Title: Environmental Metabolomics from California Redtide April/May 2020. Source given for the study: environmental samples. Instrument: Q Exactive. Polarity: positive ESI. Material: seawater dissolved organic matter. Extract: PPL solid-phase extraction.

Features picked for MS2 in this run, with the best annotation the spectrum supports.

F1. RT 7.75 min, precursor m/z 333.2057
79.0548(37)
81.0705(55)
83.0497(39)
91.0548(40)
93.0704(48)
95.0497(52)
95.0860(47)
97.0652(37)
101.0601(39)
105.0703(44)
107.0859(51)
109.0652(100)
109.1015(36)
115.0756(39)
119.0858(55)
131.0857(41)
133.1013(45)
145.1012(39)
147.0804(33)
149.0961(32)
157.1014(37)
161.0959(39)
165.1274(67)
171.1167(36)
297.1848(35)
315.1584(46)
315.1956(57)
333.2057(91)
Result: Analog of 4-Androsten-11beta-ol-3,17-dione (CC12CC(O)C3C(CCC4=CC(=O)CCC43C)C1CCC2=O); mass difference +30.0106, +CH2O. (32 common, 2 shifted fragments) That gives C20H28O4 ([M+H]+). The formula is firmer than the structure.
Peak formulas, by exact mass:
79.0548 = C6H7+
81.0705 = C6H9+
83.0497 = C5H7O+
91.0548 = C7H7+
93.0704 = C7H9+
95.0497 = C6H7O+
95.0860 = C7H11+
97.0652 = C6H9O+
105.0703 = C8H9+
107.0859 = C8H11+
109.0652 = C7H9O+
109.1015 = C8H13+
119.0858 = C9H11+
131.0857 = C10H11+
145.1012 = C11H13+ loss of C9H16O4
147.0804 = C10H11O+ loss of C10H18O3
149.0961 = C10H13O+ loss of C10H16O3
157.1014 = C12H13+ loss of C8H16O4
161.0959 = C11H13O+ loss of C9H16O3
165.1274 = C11H17O+ loss of C9H12O3
171.1167 = C13H15+ loss of C7H14O4
333.2057 = C20H29O4+ precursor

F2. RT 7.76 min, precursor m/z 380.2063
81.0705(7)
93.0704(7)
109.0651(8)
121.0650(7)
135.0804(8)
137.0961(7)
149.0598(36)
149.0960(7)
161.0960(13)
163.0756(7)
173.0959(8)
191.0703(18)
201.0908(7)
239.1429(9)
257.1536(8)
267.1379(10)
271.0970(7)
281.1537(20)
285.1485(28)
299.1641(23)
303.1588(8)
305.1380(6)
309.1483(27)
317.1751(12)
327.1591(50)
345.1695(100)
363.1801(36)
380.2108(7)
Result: Likely formula C20H26O6 ([M+NH4]+, ion C20H30NO6+).
Peak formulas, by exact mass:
81.0705 = C6H9+
93.0704 = C7H9+
109.0651 = C7H9O+
121.0650 = C8H9O+
135.0804 = C9H11O+
137.0961 = C9H13O+
149.0598 = C9H9O2+
149.0960 = C10H13O+
161.0960 = C11H13O+
163.0756 = C10H11O2+
173.0959 = C12H13O+
191.0703 = C11H11O3+ loss of C9H19NO3
201.0908 = C13H13O2+ loss of C7H17NO4
239.1429 = C17H19O+ loss of C3H11NO5
257.1536 = C17H21O2+ loss of C3H9NO4
267.1379 = C18H19O2+ loss of C2H11NO4
281.1537 = C19H21O2+ loss of CH9NO4
285.1485 = C18H21O3+ loss of C2H9NO3
299.1641 = C19H23O3+ loss of CH7NO3
303.1588 = C18H23O4+ loss of C2H7NO2
305.1380 = C17H21O5+ loss of C3H9NO
309.1483 = C20H21O3+ loss of H9NO3
317.1751 = C19H25O4+ loss of CH5NO2
327.1591 = C20H23O4+ loss of 2 H2O + NH3
345.1695 = C20H25O5+ loss of H2O + NH3
363.1801 = C20H27O6+ loss of NH3
380.2108 = C20H30NO6+ precursor

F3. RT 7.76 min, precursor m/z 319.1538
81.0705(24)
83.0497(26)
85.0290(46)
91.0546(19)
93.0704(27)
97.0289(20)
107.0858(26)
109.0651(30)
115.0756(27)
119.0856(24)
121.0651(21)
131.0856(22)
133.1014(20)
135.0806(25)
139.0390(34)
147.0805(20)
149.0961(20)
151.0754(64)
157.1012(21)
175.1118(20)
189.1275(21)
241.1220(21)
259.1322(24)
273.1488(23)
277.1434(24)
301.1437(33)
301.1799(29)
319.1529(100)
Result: Ion formula C18H23O5+; adduct and structure open.
Peak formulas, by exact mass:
81.0705 = C6H9+
83.0497 = C5H7O+
85.0290 = C4H5O2+
91.0546 = C7H7+
93.0704 = C7H9+
97.0289 = C5H5O2+
107.0858 = C8H11+
109.0651 = C7H9O+
115.0756 = C6H11O2+
119.0856 = C9H11+
121.0651 = C8H9O+ loss of C10H14O4
131.0856 = C10H11+ loss of C8H12O5
135.0806 = C9H11O+ loss of C9H12O4
139.0390 = C7H7O3+ loss of C11H16O2
147.0805 = C10H11O+ loss of C8H12O4
149.0961 = C10H13O+ loss of C8H10O4
151.0754 = C9H11O2+ loss of C9H12O3
157.1012 = C12H13+ loss of C6H10O5
175.1118 = C12H15O+ loss of C6H8O4
189.1275 = C13H17O+ loss of C5H6O4
241.1220 = C16H17O2+ loss of C2H6O3
259.1322 = C16H19O3+ loss of C2H4O2
273.1488 = C17H21O3+ loss of CH2O2
277.1434 = C16H21O4+ loss of C2H2O
301.1437 = C18H21O4+ loss of H2O
319.1529 = C18H23O5+ precursor

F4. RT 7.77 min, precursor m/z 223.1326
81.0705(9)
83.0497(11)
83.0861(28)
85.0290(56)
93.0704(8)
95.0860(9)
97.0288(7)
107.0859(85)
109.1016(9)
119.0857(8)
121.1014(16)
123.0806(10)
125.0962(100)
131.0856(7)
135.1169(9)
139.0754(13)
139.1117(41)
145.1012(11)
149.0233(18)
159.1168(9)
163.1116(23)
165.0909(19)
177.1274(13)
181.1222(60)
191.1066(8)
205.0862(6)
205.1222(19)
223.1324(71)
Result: Ion formula C13H19O3+; adduct and structure open.
Peak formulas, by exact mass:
81.0705 = C6H9+ loss of C7H10O3
83.0497 = C5H7O+ loss of C8H12O2
83.0861 = C6H11+ loss of C7H8O3
85.0290 = C4H5O2+ loss of C9H14O
93.0704 = C7H9+ loss of C6H10O3
95.0860 = C7H11+ loss of C6H8O3
97.0288 = C5H5O2+ loss of C8H14O
107.0859 = C8H11+ loss of C5H8O3
109.1016 = C8H13+ loss of C5H6O3
119.0857 = C9H11+ loss of C4H8O3
123.0806 = C8H11O+ loss of C5H8O2
125.0962 = C8H13O+ loss of C5H6O2
131.0856 = C10H11+ loss of C3H8O3
135.1169 = C10H15+ loss of C3H4O3
139.0754 = C8H11O2+ loss of C5H8O
139.1117 = C9H15O+ loss of C4H4O2
145.1012 = C11H13+ loss of C2H6O3
159.1168 = C12H15+ loss of CH2O2 + H2O
163.1116 = C11H15O+ loss of C2H4O2
165.0909 = C10H13O2+ loss of C3H6O
177.1274 = C12H17O+ loss of CH2O2
181.1222 = C11H17O2+ loss of C2H2O
191.1066 = C12H15O2+ loss of CH4O
205.1222 = C13H17O2+ loss of H2O
223.1324 = C13H19O3+ precursor

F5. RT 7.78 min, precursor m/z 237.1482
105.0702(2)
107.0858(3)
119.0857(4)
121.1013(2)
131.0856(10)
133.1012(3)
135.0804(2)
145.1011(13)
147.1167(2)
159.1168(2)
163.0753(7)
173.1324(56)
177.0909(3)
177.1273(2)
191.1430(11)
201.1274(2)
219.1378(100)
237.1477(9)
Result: Likely formula C14H20O3 ([M+H]+, ion C14H21O3+).
Peak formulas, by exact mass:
131.0856 = C10H11+ loss of C4H10O3
145.1011 = C11H13+ loss of C3H8O3
163.0753 = C10H11O2+ loss of C4H10O
173.1324 = C13H17+ loss of CH2O2 + H2O
191.1430 = C13H19O+ loss of CH2O2
219.1378 = C14H19O2+ loss of H2O
237.1477 = C14H21O3+ precursor

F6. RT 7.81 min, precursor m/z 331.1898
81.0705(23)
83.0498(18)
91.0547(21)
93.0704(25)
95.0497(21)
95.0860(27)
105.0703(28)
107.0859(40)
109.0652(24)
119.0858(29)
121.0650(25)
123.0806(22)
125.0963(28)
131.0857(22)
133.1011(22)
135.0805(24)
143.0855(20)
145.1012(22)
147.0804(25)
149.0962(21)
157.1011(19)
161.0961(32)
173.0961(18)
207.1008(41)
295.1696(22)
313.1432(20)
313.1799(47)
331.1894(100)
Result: Ion formula C20H27O4+; adduct and structure open.
Peak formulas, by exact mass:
81.0705 = C6H9+
83.0498 = C5H7O+
91.0547 = C7H7+
93.0704 = C7H9+
95.0497 = C6H7O+
95.0860 = C7H11+
105.0703 = C8H9+
107.0859 = C8H11+
109.0652 = C7H9O+
119.0858 = C9H11+
121.0650 = C8H9O+
123.0806 = C8H11O+
125.0963 = C8H13O+
131.0857 = C10H11+
135.0805 = C9H11O+ loss of C11H16O3
143.0855 = C11H11+ loss of C9H16O4
145.1012 = C11H13+ loss of C9H14O4
147.0804 = C10H11O+ loss of C10H16O3
149.0962 = C10H13O+ loss of C10H14O3
157.1011 = C12H13+ loss of C8H14O4
161.0961 = C11H13O+ loss of C9H14O3
173.0961 = C12H13O+ loss of C8H14O3
295.1696 = C20H23O2+ loss of 2 H2O
313.1799 = C20H25O3+ loss of H2O
331.1894 = C20H27O4+ precursor

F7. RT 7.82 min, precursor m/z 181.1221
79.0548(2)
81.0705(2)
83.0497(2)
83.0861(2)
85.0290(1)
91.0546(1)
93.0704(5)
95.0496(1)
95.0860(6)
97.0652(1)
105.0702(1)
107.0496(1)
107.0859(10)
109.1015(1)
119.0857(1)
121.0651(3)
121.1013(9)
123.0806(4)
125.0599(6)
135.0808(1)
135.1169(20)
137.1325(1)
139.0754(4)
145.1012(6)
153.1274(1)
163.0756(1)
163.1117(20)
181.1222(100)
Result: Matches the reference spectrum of Dihydroactinidiolide. Formula C11H16O2, ion [M+H]+, structure CC1(C)CCCC2(C)OC(=O)C=C12. Stereochemistry is not determined. Possibly an in-source product of F4.
Peak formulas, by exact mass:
79.0548 = C6H7+ loss of C5H10O2
81.0705 = C6H9+ loss of C5H8O2
83.0861 = C6H11+ loss of C5H6O2
91.0546 = C7H7+ loss of C4H10O2
93.0704 = C7H9+ loss of C4H8O2
95.0860 = C7H11+ loss of C4H6O2
97.0652 = C6H9O+ loss of C5H8O
105.0702 = C8H9+ loss of C3H8O2
107.0496 = C7H7O+ loss of C4H10O
107.0859 = C8H11+ loss of C3H6O2
109.1015 = C8H13+ loss of C3H4O2
119.0857 = C9H11+ loss of C2H6O2
121.0651 = C8H9O+ loss of C3H8O
123.0806 = C8H11O+ loss of C3H6O
125.0599 = C7H9O2+ loss of C4H8
135.1169 = C10H15+ loss of CH2O2
137.1325 = C10H17+ loss of CO2
139.0754 = C8H11O2+ loss of C3H6
145.1012 = C11H13+ loss of 2 H2O
153.1274 = C10H17O+ loss of CO
163.1117 = C11H15O+ loss of H2O
181.1222 = C11H17O2+ precursor

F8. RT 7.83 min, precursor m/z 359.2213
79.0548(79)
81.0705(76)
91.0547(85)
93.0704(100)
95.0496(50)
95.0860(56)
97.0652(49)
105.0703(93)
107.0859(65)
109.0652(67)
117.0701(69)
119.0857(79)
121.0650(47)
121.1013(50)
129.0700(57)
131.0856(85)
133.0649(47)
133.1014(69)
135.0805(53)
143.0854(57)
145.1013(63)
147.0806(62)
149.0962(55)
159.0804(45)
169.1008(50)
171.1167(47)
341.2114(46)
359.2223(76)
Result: Likely formula C22H30O4 ([M+H]+, ion C22H31O4+).
Ranked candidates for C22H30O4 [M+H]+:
Canrenoic acid, CC12CCC(=O)C=C1C=CC1C2CCC2(C)C1CCC2(O)CCC(=O)O, p=24%
13-epi-13-J4-NeuroP, CCC1C(=O)C=CC1C=CC(O)CC=CCC=CCC=CCCC(=O)O, p=4%
none of these, p=72%
Peak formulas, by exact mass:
79.0548 = C6H7+
81.0705 = C6H9+
91.0547 = C7H7+
93.0704 = C7H9+
95.0496 = C6H7O+
95.0860 = C7H11+
97.0652 = C6H9O+
105.0703 = C8H9+
107.0859 = C8H11+
109.0652 = C7H9O+
117.0701 = C9H9+
119.0857 = C9H11+
121.0650 = C8H9O+
129.0700 = C10H9+
131.0856 = C10H11+
133.0649 = C9H9O+
135.0805 = C9H11O+
143.0854 = C11H11+
145.1013 = C11H13+
147.0806 = C10H11O+
149.0962 = C10H13O+
159.0804 = C11H11O+
169.1008 = C13H13+ loss of C9H18O4
171.1167 = C13H15+ loss of C9H16O4
341.2114 = C22H29O3+ loss of H2O
359.2223 = C22H31O4+ precursor

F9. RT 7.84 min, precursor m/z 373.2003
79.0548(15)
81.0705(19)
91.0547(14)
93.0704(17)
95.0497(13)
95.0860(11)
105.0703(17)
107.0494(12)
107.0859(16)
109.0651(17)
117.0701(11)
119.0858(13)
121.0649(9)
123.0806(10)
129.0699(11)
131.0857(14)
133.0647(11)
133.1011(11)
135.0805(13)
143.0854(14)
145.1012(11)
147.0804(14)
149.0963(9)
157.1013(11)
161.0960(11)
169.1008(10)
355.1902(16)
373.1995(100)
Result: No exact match. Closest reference: Bufarenogin, CC12CCC(O)CC1CCC1C2C(=O)C(O)C2(C)C(c3ccc(=O)oc3)CCC12O ([M+H]+ 417.2272), shifted by -44.0262 (-C2H4O). (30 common, 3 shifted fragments) Formula C22H28O5, [M+H]+. The scaffold is a hypothesis.
Peak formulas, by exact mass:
79.0548 = C6H7+
81.0705 = C6H9+
91.0547 = C7H7+
93.0704 = C7H9+
95.0497 = C6H7O+
95.0860 = C7H11+
105.0703 = C8H9+
107.0494 = C7H7O+
107.0859 = C8H11+
109.0651 = C7H9O+
117.0701 = C9H9+
119.0858 = C9H11+
121.0649 = C8H9O+
129.0699 = C10H9+
131.0857 = C10H11+
133.0647 = C9H9O+
143.0854 = C11H11+
145.1012 = C11H13+
147.0804 = C10H11O+
149.0963 = C10H13O+
157.1013 = C12H13+
161.0960 = C11H13O+
355.1902 = C22H27O4+ loss of H2O
373.1995 = C22H29O5+ precursor

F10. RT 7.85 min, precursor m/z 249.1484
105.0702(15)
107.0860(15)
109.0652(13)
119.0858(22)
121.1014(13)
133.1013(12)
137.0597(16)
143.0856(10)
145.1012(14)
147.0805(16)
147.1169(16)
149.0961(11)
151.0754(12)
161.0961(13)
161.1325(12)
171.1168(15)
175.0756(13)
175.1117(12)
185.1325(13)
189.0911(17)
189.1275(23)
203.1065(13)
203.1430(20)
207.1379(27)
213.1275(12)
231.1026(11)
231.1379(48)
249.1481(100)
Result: Likely formula C15H20O3 ([M+H]+, ion C15H21O3+).
Peak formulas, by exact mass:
105.0702 = C8H9+ loss of C7H12O3
107.0860 = C8H11+ loss of C7H10O3
109.0652 = C7H9O+ loss of C8H12O2
119.0858 = C9H11+ loss of C6H10O3
137.0597 = C8H9O2+ loss of C7H12O
143.0856 = C11H11+ loss of C4H10O3
145.1012 = C11H13+ loss of C4H8O3
147.0805 = C10H11O+ loss of C5H10O2
147.1169 = C11H15+ loss of C4H6O3
149.0961 = C10H13O+ loss of C5H8O2
151.0754 = C9H11O2+ loss of C6H10O
161.0961 = C11H13O+ loss of C4H8O2
161.1325 = C12H17+ loss of C3H4O3
171.1168 = C13H15+ loss of C2H6O3
175.0756 = C11H11O2+ loss of C4H10O
175.1117 = C12H15O+ loss of C3H6O2
185.1325 = C14H17+ loss of CH2O2 + H2O
189.0911 = C12H13O2+ loss of C3H8O
189.1275 = C13H17O+ loss of C2H4O2
203.1065 = C13H15O2+ loss of C2H6O
203.1430 = C14H19O+ loss of CH2O2
207.1379 = C13H19O2+ loss of C2H2O
213.1275 = C15H17O+ loss of 2 H2O
231.1379 = C15H19O2+ loss of H2O
249.1481 = C15H21O3+ precursor

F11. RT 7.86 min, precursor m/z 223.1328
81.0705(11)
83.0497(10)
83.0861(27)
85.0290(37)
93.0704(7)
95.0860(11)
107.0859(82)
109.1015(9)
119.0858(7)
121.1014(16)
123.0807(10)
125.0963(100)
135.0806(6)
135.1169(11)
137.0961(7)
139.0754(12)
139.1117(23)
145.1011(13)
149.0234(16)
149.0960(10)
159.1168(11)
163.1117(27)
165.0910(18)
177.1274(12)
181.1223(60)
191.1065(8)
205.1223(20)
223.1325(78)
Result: Ion formula C13H19O3+; adduct and structure open.
Peak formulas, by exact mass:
81.0705 = C6H9+ loss of C7H10O3
83.0497 = C5H7O+ loss of C8H12O2
83.0861 = C6H11+ loss of C7H8O3
85.0290 = C4H5O2+ loss of C9H14O
93.0704 = C7H9+ loss of C6H10O3
95.0860 = C7H11+ loss of C6H8O3
107.0859 = C8H11+ loss of C5H8O3
109.1015 = C8H13+ loss of C5H6O3
119.0858 = C9H11+ loss of C4H8O3
123.0807 = C8H11O+ loss of C5H8O2
125.0963 = C8H13O+ loss of C5H6O2
135.0806 = C9H11O+ loss of C4H8O2
135.1169 = C10H15+ loss of C3H4O3
137.0961 = C9H13O+ loss of C4H6O2
139.0754 = C8H11O2+ loss of C5H8O
139.1117 = C9H15O+ loss of C4H4O2
145.1011 = C11H13+ loss of C2H6O3
149.0960 = C10H13O+ loss of C3H6O2
159.1168 = C12H15+ loss of CH2O2 + H2O
163.1117 = C11H15O+ loss of C2H4O2
165.0910 = C10H13O2+ loss of C3H6O
177.1274 = C12H17O+ loss of CH2O2
181.1223 = C11H17O2+ loss of C2H2O
191.1065 = C12H15O2+ loss of CH4O
205.1223 = C13H17O2+ loss of H2O
223.1325 = C13H19O3+ precursor

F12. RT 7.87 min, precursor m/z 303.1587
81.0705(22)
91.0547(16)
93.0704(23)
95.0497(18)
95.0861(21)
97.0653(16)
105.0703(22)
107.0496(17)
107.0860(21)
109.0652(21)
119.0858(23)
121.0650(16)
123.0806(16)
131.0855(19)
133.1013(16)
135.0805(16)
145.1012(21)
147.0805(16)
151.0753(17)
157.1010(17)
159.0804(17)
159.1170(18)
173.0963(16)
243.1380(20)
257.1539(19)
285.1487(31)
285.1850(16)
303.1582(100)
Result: Ion formula C18H23O4+; adduct and structure open.
Peak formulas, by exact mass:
81.0705 = C6H9+
91.0547 = C7H7+
93.0704 = C7H9+
95.0497 = C6H7O+
95.0861 = C7H11+
97.0653 = C6H9O+
105.0703 = C8H9+ loss of C10H14O4
107.0496 = C7H7O+ loss of C11H16O3
107.0860 = C8H11+ loss of C10H12O4
109.0652 = C7H9O+ loss of C11H14O3
119.0858 = C9H11+ loss of C9H12O4
121.0650 = C8H9O+ loss of C10H14O3
123.0806 = C8H11O+ loss of C10H12O3
131.0855 = C10H11+ loss of C8H12O4
135.0805 = C9H11O+ loss of C9H12O3
145.1012 = C11H13+ loss of C7H10O4
147.0805 = C10H11O+ loss of C8H12O3
151.0753 = C9H11O2+ loss of C9H12O2
157.1010 = C12H13+ loss of C6H10O4
159.0804 = C11H11O+ loss of C7H12O3
159.1170 = C12H15+ loss of C6H8O4
173.0963 = C12H13O+ loss of C6H10O3
243.1380 = C16H19O2+ loss of C2H4O2
257.1539 = C17H21O2+ loss of CH2O2
285.1487 = C18H21O3+ loss of H2O
303.1582 = C18H23O4+ precursor
